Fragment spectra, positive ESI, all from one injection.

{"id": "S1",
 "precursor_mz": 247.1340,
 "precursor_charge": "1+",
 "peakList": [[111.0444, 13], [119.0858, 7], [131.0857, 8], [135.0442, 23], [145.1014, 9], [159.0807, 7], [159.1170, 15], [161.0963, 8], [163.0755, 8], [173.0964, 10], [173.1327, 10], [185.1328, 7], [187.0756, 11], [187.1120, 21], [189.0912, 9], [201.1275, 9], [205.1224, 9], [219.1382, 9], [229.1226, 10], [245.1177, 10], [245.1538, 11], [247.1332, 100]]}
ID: Composition C15H19O3+; not identified further. It comes off at 536 s.
Annotated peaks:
111.0444 C6H7O2+ (loss of C9H12O)
119.0858 C9H11+ (loss of C6H8O3)
131.0857 C10H11+ (loss of C5H8O3)
135.0442 C8H7O2+ (loss of C7H12O)
145.1014 C11H13+ (loss of C4H6O3)
159.0807 C11H11O+ (loss of C4H8O2)
159.1170 C12H15+ (loss of C3H4O3)
161.0963 C11H13O+ (loss of C4H6O2)
163.0755 C10H11O2+ (loss of C5H8O)
173.0964 C12H13O+ (loss of C3H6O2)
173.1327 C13H17+ (loss of C2H2O3)
185.1328 C14H17+ (loss of CH2O3)
187.0756 C12H11O2+ (loss of C3H8O)
187.1120 C13H15O+ (loss of C2H4O2)
189.0912 C12H13O2+ (loss of C3H6O)
201.1275 C14H17O+ (loss of CH2O2)
205.1224 C13H17O2+ (loss of C2H2O)
219.1382 C14H19O2+ (loss of CO)
229.1226 C15H17O2+ (loss of H2O)
247.1332 C15H19O3+ (precursor)

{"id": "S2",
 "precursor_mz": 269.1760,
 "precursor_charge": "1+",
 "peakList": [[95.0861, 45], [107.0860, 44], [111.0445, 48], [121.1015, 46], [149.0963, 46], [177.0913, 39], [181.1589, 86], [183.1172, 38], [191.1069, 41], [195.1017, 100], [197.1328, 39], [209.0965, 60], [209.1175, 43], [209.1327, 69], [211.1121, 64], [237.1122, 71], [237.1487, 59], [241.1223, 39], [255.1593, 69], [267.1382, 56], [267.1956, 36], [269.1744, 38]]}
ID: Composition C15H25O4+; not identified further. It comes off at 538 s.
Annotated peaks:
95.0861 C7H11+ (loss of C8H14O4)
107.0860 C8H11+ (loss of C7H14O4)
111.0445 C6H7O2+ (loss of C9H18O2)
121.1015 C9H13+ (loss of C6H12O4)
149.0963 C10H13O+ (loss of C5H12O3)
181.1589 C12H21O+ (loss of C3H4O3)
183.1172 C14H15+ (loss of CH10O4)
191.1069 C12H15O2+ (loss of C3H10O2)
195.1017 C11H15O3+ (loss of C4H10O)
197.1328 C15H17+ (loss of H8O4)
209.1175 C12H17O3+ (loss of C3H8O)
237.1487 C14H21O3+ (loss of CH4O)
255.1593 C14H23O4+ (loss of CH2)
269.1744 C15H25O4+ (precursor)

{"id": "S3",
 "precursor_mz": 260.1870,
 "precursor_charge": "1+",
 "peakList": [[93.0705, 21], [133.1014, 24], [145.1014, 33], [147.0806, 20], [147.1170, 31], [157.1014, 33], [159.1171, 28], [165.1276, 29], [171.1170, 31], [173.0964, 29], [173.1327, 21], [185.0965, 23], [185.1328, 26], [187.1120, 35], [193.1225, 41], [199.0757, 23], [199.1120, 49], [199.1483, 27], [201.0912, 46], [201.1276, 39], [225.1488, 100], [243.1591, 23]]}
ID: C13H26NO4+; most likely C13H22O4 as [M+NH4]+. No structure assigned. It comes off at 538 s.
Annotated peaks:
93.0705 C7H9+ (loss of C6H17NO4)
133.1014 C10H13+ (loss of C3H13NO4)
145.1014 C11H13+ (loss of C2H13NO4)
147.0806 C10H11O+ (loss of C3H15NO3)
147.1170 C11H15+ (loss of C2H11NO4)
157.1014 C12H13+ (loss of CH13NO4)
159.1171 C12H15+ (loss of CH11NO4)
165.1276 C11H17O+ (loss of C2H9NO3)
171.1170 C13H15+ (loss of H11NO4)
193.1225 C12H17O2+ (loss of CH9NO2)
225.1488 C13H21O3+ (loss of H2O + NH3)
243.1591 C13H23O4+ (loss of NH3)

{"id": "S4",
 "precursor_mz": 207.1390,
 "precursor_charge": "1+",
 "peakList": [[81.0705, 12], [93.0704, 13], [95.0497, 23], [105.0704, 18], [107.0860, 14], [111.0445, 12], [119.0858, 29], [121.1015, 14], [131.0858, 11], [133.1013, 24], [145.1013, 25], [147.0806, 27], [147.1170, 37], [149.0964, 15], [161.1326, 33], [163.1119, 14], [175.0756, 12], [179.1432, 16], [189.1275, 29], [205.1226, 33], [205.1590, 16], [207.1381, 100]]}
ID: Composition C13H19O2+; not identified further. It comes off at 537 s.
Annotated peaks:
81.0705 C6H9+ (loss of C7H10O2)
93.0704 C7H9+ (loss of C6H10O2)
95.0497 C6H7O+ (loss of C7H12O)
105.0704 C8H9+ (loss of C5H10O2)
107.0860 C8H11+ (loss of C5H8O2)
111.0445 C6H7O2+ (loss of C7H12)
119.0858 C9H11+ (loss of C4H8O2)
121.1015 C9H13+ (loss of C4H6O2)
131.0858 C10H11+ (loss of C3H8O2)
133.1013 C10H13+ (loss of C3H6O2)
145.1013 C11H13+ (loss of C2H6O2)
147.0806 C10H11O+ (loss of C3H8O)
147.1170 C11H15+ (loss of C2H4O2)
149.0964 C10H13O+ (loss of C3H6O)
161.1326 C12H17+ (loss of CH2O2)
163.1119 C11H15O+ (loss of C2H4O)
179.1432 C12H19O+ (loss of CO)
189.1275 C13H17O+ (loss of H2O)
207.1381 C13H19O2+ (precursor)

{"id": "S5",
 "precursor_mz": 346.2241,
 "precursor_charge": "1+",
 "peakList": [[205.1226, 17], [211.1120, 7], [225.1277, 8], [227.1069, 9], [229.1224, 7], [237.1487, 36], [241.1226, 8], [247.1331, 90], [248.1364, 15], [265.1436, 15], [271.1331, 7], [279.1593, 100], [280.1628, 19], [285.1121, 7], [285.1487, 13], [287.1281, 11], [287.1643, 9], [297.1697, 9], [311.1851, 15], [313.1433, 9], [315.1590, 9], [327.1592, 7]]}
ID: C17H32NO6+; most likely C17H28O6 as [M+NH4]+. No structure assigned. It comes off at 536 s.
Annotated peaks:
229.1224 C15H17O2+ (loss of C2H15NO4)
237.1487 C14H21O3+ (loss of C3H11NO3)
247.1331 C15H19O3+ (loss of C2H13NO3)
265.1436 C15H21O4+ (loss of C2H11NO2)
279.1593 C16H23O4+ (loss of CH9NO2)
297.1697 C16H25O5+ (loss of CH7NO)
311.1851 C17H27O5+ (loss of H2O + NH3)

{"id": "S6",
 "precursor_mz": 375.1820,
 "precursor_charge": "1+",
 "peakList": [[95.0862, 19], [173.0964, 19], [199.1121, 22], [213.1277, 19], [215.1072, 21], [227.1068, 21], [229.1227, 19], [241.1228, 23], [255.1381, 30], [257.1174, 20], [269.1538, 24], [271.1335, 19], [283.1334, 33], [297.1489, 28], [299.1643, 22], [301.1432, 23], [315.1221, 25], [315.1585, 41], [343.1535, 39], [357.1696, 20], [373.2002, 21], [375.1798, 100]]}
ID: Composition C21H27O6+; not identified further. It comes off at 536 s.
Annotated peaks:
95.0862 C7H11+
173.0964 C12H13O+
199.1121 C14H15O+ (loss of C7H12O5)
213.1277 C15H17O+ (loss of C6H10O5)
215.1072 C14H15O2+ (loss of C7H12O4)
227.1068 C15H15O2+ (loss of C6H12O4)
229.1227 C15H17O2+ (loss of C6H10O4)
241.1228 C16H17O2+ (loss of C5H10O4)
255.1381 C17H19O2+ (loss of C4H8O4)
257.1174 C16H17O3+ (loss of C5H10O3)
269.1538 C18H21O2+ (loss of C3H6O4)
271.1335 C17H19O3+ (loss of C4H8O3)
283.1334 C18H19O3+ (loss of C3H8O3)
297.1489 C19H21O3+ (loss of C2H6O3)
299.1643 C19H23O3+ (loss of C2H4O3)
301.1432 C18H21O4+ (loss of C3H6O2)
315.1221 C18H19O5+ (loss of C3H8O)
315.1585 C19H23O4+ (loss of C2H4O2)
343.1535 C20H23O5+ (loss of CH4O)
357.1696 C21H25O5+ (loss of H2O)
375.1798 C21H27O6+ (precursor)

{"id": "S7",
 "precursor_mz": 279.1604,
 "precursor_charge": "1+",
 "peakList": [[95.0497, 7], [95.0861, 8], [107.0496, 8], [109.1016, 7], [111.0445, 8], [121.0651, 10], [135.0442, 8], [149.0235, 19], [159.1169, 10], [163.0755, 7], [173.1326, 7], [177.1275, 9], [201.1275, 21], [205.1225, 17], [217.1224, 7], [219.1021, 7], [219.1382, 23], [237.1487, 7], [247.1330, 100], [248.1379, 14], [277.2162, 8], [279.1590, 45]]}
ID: Composition C16H23O4+; not identified further. It comes off at 537 s.
Annotated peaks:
95.0497 C6H7O+ (loss of C10H16O3)
95.0861 C7H11+ (loss of C9H12O4)
107.0496 C7H7O+ (loss of C9H16O3)
109.1016 C8H13+ (loss of C8H10O4)
111.0445 C6H7O2+ (loss of C10H16O2)
121.0651 C8H9O+ (loss of C8H14O3)
135.0442 C8H7O2+ (loss of C8H16O2)
149.0235 C8H5O3+ (loss of C8H18O)
159.1169 C12H15+ (loss of C4H8O4)
163.0755 C10H11O2+ (loss of C6H12O2)
173.1326 C13H17+ (loss of C3H6O4)
177.1275 C12H17O+ (loss of C4H6O3)
201.1275 C14H17O+ (loss of C2H6O3)
205.1225 C13H17O2+ (loss of C3H6O2)
217.1224 C14H17O2+ (loss of C2H6O2)
219.1021 C13H15O3+ (loss of C3H8O)
219.1382 C14H19O2+ (loss of C2H4O2)
237.1487 C14H21O3+ (loss of C2H2O)
247.1330 C15H19O3+ (loss of CH4O)
279.1590 C16H23O4+ (precursor)

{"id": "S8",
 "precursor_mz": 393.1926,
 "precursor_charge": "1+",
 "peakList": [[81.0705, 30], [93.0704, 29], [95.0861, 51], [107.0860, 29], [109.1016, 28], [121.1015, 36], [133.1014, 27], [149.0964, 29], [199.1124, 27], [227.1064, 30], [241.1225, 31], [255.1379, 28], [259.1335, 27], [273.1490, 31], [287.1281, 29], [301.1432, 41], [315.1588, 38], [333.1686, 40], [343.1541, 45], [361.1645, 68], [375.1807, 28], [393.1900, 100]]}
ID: Composition C21H29O7+; not identified further. It comes off at 537 s.
Annotated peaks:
81.0705 C6H9+
93.0704 C7H9+
95.0861 C7H11+
107.0860 C8H11+
109.1016 C8H13+
121.1015 C9H13+
133.1014 C10H13+
149.0964 C10H13O+
199.1124 C14H15O+ (loss of C7H14O6)
227.1064 C15H15O2+ (loss of C6H14O5)
241.1225 C16H17O2+ (loss of C5H12O5)
255.1379 C17H19O2+ (loss of C4H10O5)
259.1335 C16H19O3+ (loss of C5H10O4)
273.1490 C17H21O3+ (loss of C4H8O4)
287.1281 C17H19O4+ (loss of C4H10O3)
301.1432 C18H21O4+ (loss of C3H8O3)
315.1588 C19H23O4+ (loss of C2H6O3)
333.1686 C19H25O5+ (loss of C2H4O2)
343.1541 C20H23O5+ (loss of CH6O2)
361.1645 C20H25O6+ (loss of CH4O)
375.1807 C21H27O6+ (loss of H2O)
393.1900 C21H29O7+ (precursor)

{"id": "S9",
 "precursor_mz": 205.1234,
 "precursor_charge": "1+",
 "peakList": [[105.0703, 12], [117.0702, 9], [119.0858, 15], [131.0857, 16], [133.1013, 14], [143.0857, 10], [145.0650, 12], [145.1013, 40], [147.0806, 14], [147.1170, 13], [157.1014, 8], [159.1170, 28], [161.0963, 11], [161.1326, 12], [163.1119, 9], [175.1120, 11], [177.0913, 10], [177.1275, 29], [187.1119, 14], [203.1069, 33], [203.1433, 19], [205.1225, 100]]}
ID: Composition C13H17O2+; not identified further. It comes off at 538 s.
Annotated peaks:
105.0703 C8H9+ (loss of C5H8O2)
117.0702 C9H9+ (loss of C4H8O2)
119.0858 C9H11+ (loss of C4H6O2)
131.0857 C10H11+ (loss of C3H6O2)
133.1013 C10H13+ (loss of C3H4O2)
143.0857 C11H11+ (loss of C2H6O2)
145.0650 C10H9O+ (loss of C3H8O)
145.1013 C11H13+ (loss of C2H4O2)
147.0806 C10H11O+ (loss of C3H6O)
147.1170 C11H15+ (loss of C2H2O2)
157.1014 C12H13+ (loss of CH4O2)
159.1170 C12H15+ (loss of CH2O2)
161.0963 C11H13O+ (loss of C2H4O)
161.1326 C12H17+ (loss of CO2)
163.1119 C11H15O+ (loss of C2H2O)
175.1120 C12H15O+ (loss of CH2O)
177.0913 C11H13O2+ (loss of C2H4)
177.1275 C12H17O+ (loss of CO)
187.1119 C13H15O+ (loss of H2O)
205.1225 C13H17O2+ (precursor)

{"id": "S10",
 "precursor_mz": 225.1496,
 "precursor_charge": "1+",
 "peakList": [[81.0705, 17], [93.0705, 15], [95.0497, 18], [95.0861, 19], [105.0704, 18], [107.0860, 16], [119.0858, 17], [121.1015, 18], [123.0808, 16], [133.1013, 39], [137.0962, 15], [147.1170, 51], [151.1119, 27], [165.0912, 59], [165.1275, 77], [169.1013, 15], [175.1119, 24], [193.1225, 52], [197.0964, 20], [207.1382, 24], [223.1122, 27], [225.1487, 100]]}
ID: Composition C13H21O3+; not identified further. It comes off at 537 s.
Annotated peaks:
81.0705 C6H9+ (loss of C7H12O3)
93.0705 C7H9+ (loss of C6H12O3)
95.0497 C6H7O+ (loss of C7H14O2)
95.0861 C7H11+ (loss of C6H10O3)
105.0704 C8H9+ (loss of C5H12O3)
107.0860 C8H11+ (loss of C5H10O3)
119.0858 C9H11+ (loss of C4H10O3)
121.1015 C9H13+ (loss of C4H8O3)
123.0808 C8H11O+ (loss of C5H10O2)
133.1013 C10H13+ (loss of C3H8O3)
137.0962 C9H13O+ (loss of C4H8O2)
147.1170 C11H15+ (loss of C2H6O3)
151.1119 C10H15O+ (loss of C3H6O2)
165.0912 C10H13O2+ (loss of C3H8O)
165.1275 C11H17O+ (loss of C2H4O2)
175.1119 C12H15O+ (loss of CH6O2)
193.1225 C12H17O2+ (loss of CH4O)
207.1382 C13H19O2+ (loss of H2O)
225.1487 C13H21O3+ (precursor)

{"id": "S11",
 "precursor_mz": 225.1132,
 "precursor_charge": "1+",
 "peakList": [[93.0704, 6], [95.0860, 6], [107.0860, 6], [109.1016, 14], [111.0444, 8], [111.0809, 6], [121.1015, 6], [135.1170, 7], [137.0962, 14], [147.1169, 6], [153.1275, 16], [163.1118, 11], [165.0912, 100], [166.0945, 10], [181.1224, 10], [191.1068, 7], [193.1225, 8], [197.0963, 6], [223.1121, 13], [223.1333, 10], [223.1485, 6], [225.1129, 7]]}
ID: C12H17O4+; most likely C12H16O4 as [M+H]+. No structure assigned. It comes off at 534 s.
Annotated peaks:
93.0704 C7H9+ (loss of C5H8O4)
95.0860 C7H11+ (loss of C5H6O4)
107.0860 C8H11+ (loss of C4H6O4)
109.1016 C8H13+ (loss of C4H4O4)
111.0444 C6H7O2+ (loss of C6H10O2)
111.0809 C7H11O+ (loss of C5H6O3)
121.1015 C9H13+ (loss of C3H4O4)
135.1170 C10H15+ (loss of C2H2O4)
137.0962 C9H13O+ (loss of C3H4O3)
147.1169 C11H15+ (loss of CH2O4)
153.1275 C10H17O+ (loss of C2O3)
163.1118 C11H15O+ (loss of CH2O3)
165.0912 C10H13O2+ (loss of C2H4O2)
181.1224 C11H17O2+ (loss of CO2)
225.1129 C12H17O4+ (precursor)

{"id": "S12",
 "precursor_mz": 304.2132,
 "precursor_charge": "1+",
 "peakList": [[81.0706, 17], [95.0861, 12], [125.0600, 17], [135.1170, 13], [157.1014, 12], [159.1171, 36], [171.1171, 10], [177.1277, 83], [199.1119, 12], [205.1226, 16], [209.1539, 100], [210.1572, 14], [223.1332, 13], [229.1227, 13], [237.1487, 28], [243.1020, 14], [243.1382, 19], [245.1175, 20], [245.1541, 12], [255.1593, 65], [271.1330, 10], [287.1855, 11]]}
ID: C15H30NO5+; most likely C15H26O5 as [M+NH4]+. No structure assigned. It comes off at 537 s.
Annotated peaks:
81.0706 C6H9+
95.0861 C7H11+
125.0600 C7H9O2+ (loss of C8H21NO3)
135.1170 C10H15+ (loss of C5H15NO5)
157.1014 C12H13+ (loss of C3H17NO5)
159.1171 C12H15+ (loss of C3H15NO5)
171.1171 C13H15+ (loss of C2H15NO5)
177.1277 C12H17O+ (loss of C3H13NO4)
205.1226 C13H17O2+ (loss of C2H13NO3)
209.1539 C13H21O2+ (loss of C2H9NO3)
223.1332 C13H19O3+ (loss of C2H11NO2)
237.1487 C14H21O3+ (loss of CH9NO2)
255.1593 C14H23O4+ (loss of CH7NO)
287.1855 C15H27O5+ (loss of NH3)

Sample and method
Listed for the study as a whole: Synechococcus, environmental samples
Instrument: Q Exactive HF-X
Preparation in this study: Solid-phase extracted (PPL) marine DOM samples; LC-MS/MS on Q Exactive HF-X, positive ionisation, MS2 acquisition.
Method: positive mode, MS2, Q Exactive HF-X
Project: DOM Interlab-LCMS 2021 - lab 18
